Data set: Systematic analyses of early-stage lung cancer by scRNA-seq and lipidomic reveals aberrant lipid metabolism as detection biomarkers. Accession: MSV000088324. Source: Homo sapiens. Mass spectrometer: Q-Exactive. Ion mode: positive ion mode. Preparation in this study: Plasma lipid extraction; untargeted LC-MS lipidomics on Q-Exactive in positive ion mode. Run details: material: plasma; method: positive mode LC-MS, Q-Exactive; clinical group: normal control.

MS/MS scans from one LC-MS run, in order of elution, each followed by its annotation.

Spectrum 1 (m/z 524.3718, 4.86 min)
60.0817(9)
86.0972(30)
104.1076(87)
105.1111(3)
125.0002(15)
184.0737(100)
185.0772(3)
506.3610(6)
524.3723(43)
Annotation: Lipid: LPC 18:0 (C26H54NO7P, [M+H]+).
Peak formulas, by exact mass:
524.3723 C26H55NO7P+ precursor
506.3610 C26H53NO6P+ (H2O lost)
125.0002 C2H6O4P+
104.1076 C5H14NO+
86.0972 C5H12N+
60.0817 C3H10N+

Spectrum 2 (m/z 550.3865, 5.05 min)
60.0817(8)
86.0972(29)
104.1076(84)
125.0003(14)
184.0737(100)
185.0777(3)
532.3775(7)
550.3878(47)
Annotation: [M+H]+ of LPC 20:1, C28H56NO7P (rule-based lipid annotation).
Peak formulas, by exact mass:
550.3878 C28H57NO7P+ precursor
532.3775 C28H55NO6P+ (H2O lost)
125.0003 C2H6O4P+
104.1076 C5H14NO+
86.0972 C5H12N+
60.0817 C3H10N+

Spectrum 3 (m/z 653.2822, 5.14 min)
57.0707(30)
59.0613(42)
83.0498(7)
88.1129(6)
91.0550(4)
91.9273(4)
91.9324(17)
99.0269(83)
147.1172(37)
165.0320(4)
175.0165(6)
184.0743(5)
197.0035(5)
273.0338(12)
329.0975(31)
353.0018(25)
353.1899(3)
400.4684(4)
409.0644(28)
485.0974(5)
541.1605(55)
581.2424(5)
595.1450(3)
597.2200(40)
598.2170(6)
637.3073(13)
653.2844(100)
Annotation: Level 4: C36H40F3N2O6+.
Peak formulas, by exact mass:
653.2844 C36H40F3N2O6+ precursor
597.2200 C32H32F3N2O6+ (C4H8 lost)
581.2424 C36H32F3N2O2+ (H8O4 lost)
541.1605 C28H24F3N2O6+ (C8H16 lost)
485.0974 C24H16F3N2O6+ (C12H24 lost)
165.0320 C4H6FN2O4+
147.1172 C11H15+
99.0269 C2H5F2O2+
88.1129 C5H14N+
83.0498 C5H7O+
59.0613 C2H7N2+
57.0707 C4H9+

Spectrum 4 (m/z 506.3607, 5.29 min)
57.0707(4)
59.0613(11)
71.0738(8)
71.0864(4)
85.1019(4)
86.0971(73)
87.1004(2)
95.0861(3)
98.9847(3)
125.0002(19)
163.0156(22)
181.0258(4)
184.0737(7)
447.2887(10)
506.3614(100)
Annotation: Composition C26H53NO6P+; not identified further. Likely class: Glycerophospholipids. (p = 1.00).
Peak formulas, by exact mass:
506.3614 C26H53NO6P+ precursor
447.2887 C23H44O6P+ (C3H9N lost)
181.0258 C5H10O5P+
163.0156 C5H8O4P+
125.0002 C2H6O4P+
95.0861 C7H11+
86.0971 C5H12N+
85.1019 C6H13+
71.0864 C5H11+
57.0707 C4H9+

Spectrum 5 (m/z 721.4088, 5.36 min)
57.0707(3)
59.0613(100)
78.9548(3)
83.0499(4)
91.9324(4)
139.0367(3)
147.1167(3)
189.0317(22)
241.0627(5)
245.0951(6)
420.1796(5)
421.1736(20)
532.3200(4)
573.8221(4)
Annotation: No confident match or formula.

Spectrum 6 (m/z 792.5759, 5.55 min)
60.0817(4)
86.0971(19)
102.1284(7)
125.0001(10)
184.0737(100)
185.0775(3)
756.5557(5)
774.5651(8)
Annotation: [M+H]+ of PC 34:1;O2, C42H82NO10P. (p = 0.94).
Peak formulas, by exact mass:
774.5651 C42H81NO9P+ (H2O lost)
756.5557 C42H79NO8P+ (2 H2O lost)
125.0001 C2H6O4P+
102.1284 C6H16N+
86.0971 C5H12N+

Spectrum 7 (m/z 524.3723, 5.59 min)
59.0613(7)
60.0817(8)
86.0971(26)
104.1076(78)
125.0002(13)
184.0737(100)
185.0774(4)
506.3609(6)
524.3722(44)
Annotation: LPC 18:0, C26H54NO7P, [M+H]+; lysophosphatidylcholine by its class-specific fragments.
Peak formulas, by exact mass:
524.3722 C26H55NO7P+ precursor
506.3609 C26H53NO6P+ (H2O lost)
125.0002 C2H6O4P+
104.1076 C5H14NO+
86.0971 C5H12N+
60.0817 C3H10N+

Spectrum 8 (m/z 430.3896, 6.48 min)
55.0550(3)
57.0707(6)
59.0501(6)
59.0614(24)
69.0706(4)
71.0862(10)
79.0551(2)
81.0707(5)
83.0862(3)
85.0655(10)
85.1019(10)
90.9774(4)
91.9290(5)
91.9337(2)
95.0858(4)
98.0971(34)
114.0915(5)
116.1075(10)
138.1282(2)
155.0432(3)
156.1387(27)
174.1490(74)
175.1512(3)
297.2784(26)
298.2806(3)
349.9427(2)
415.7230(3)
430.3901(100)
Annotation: Ion C25H52NO4+, likely [M+H]+ of C25H51NO4; structure open. Likely class: Fatty Acyls. (p = 0.97).
Peak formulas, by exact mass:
430.3901 C25H52NO4+ precursor
297.2784 C19H37O2+ (C6H15NO2 lost)
174.1490 C9H20NO2+
156.1387 C9H18NO+
116.1075 C6H14NO+
114.0915 C6H12NO+
98.0971 C6H12N+
95.0858 C7H11+
85.1019 C6H13+
85.0655 C5H9O+
81.0707 C6H9+
71.0862 C5H11+
69.0706 C5H9+
59.0501 C3H7O+
57.0707 C4H9+
55.0550 C4H7+
Ranked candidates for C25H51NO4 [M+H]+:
CCCCCCCCCCCCCCCC(=O)OC(C)CN(CC(C)O)CC(C)O (in silico) (0.19)
none of these (0.81)
